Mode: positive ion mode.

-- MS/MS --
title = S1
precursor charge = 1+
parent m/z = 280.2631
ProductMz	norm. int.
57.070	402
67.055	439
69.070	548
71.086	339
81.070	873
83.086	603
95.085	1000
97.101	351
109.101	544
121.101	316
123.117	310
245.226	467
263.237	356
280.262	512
The ion is C18H34NO+. Estimated probability 1.00. Retention time: 5.4 min.

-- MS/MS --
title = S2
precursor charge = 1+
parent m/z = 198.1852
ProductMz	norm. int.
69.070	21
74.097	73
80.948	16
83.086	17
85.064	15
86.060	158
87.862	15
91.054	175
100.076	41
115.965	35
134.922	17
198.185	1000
C12H24NO+; most likely C12H23NO as [M+H]+. No structure assigned. Estimated probability 0.81. Retention time: 5.5 min.

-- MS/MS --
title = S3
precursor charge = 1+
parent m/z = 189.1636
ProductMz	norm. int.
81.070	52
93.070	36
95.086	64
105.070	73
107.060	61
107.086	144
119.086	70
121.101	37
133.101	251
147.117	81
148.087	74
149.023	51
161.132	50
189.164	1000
The ion is C14H21+. Estimated probability 1.00. Retention time: 5.5 min.
Ranked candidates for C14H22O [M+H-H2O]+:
C=C(C)C1CCC2(C)CCC(O)C=C2C1 0.09
CC1(O)CCC2C=CCC3C(C21)C3(C)C (in silico) 0.03
CC1=CC2(C=CC(C)O2)C(C(C)C)CC1 0.03
none of these 0.85

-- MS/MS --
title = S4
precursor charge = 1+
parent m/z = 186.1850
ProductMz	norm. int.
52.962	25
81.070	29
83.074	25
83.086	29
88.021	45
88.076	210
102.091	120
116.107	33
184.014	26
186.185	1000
C11H24NO+; most likely C11H23NO as [M+H]+. No structure assigned. Estimated probability 0.95. Retention time: 5.5 min.
Ranked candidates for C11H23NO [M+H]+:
undecanamide, CCCCCCCCCCC(N)=O 0.49
none of these 0.51

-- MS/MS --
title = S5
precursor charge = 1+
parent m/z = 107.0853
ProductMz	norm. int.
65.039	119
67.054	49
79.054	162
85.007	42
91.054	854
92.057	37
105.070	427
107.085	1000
The ion is C8H11+. Estimated probability 1.00. Retention time: 5.5 min.

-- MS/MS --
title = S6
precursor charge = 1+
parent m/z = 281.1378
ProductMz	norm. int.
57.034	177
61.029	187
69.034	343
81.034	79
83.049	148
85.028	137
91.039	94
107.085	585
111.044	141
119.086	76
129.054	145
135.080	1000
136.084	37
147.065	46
The ion is C15H21O5+. Estimated probability 1.00. Retention time: 5.6 min.
Ranked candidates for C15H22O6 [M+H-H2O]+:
Cc1ccc(C2OC(CO)C(O)C(C(O)CO)O2)cc1C 0.27
Cc1ccc(C2OCC(O)C(C(O)C(O)CO)O2)cc1C 0.09
Cc1ccc(C2OCC(O)C(C(O)C(O)CO)O2)c(C)c1 0.07
none of these 0.57

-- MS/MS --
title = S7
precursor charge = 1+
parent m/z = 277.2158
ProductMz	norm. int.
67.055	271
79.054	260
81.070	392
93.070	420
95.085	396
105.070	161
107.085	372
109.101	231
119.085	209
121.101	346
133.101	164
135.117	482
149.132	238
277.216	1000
The ion is C18H29O2+. Estimated probability 1.00. Retention time: 5.7 min.

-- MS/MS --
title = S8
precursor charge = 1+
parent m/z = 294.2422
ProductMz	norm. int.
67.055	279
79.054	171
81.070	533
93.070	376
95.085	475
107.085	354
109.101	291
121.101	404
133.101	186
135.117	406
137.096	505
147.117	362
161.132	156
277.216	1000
The ion is C18H32NO2+. Estimated probability 0.99. Retention time: 5.7 min.

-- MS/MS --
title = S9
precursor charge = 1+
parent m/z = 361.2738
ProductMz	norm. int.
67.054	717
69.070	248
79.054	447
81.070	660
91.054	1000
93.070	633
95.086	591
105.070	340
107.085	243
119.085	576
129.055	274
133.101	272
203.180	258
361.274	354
The ion is C23H37O3+. Estimated probability 1.00. Retention time: 5.8 min.

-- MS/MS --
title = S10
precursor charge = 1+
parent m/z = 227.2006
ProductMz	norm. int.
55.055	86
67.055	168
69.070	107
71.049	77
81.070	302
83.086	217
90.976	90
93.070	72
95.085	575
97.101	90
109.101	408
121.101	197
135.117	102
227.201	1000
The ion is C14H27O2+. Estimated probability 1.00. Retention time: 5.8 min.

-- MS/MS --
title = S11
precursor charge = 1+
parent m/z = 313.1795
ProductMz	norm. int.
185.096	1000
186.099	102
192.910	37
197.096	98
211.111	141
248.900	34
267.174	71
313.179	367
The ion is C20H25O3+. Estimated probability 1.00. Retention time: 5.9 min.

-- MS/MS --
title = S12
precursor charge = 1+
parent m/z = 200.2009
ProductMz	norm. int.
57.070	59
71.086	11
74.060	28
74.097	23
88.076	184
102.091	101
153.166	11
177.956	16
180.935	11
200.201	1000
C12H26NO+; most likely C12H25NO as [M+H]+. No structure assigned. Estimated probability 0.98. Retention time: 6.0 min.
Ranked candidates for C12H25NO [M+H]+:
Dodecanamide, CCCCCCCCCCCC(N)=O 0.38
N,N-Dimethyldecanamide, CCCCCCCCCC(=O)N(C)C 0.06
none of these 0.56

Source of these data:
Organism: Mus musculus
Instrument: Q Exactive
Social defeat: yes
Setting: chronic disruption of rhythms
Material: blood plasma
Treatment: vehicle (borate-buffered saline)
Strain: C57BL/6N
Method: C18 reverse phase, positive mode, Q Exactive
Latitude and longitude as deposited: 40.10 N, 107.25 W
Time: day 64
Project: ONR Primary - plasma
Tags: GNPS, sleep, metabolomics
Repository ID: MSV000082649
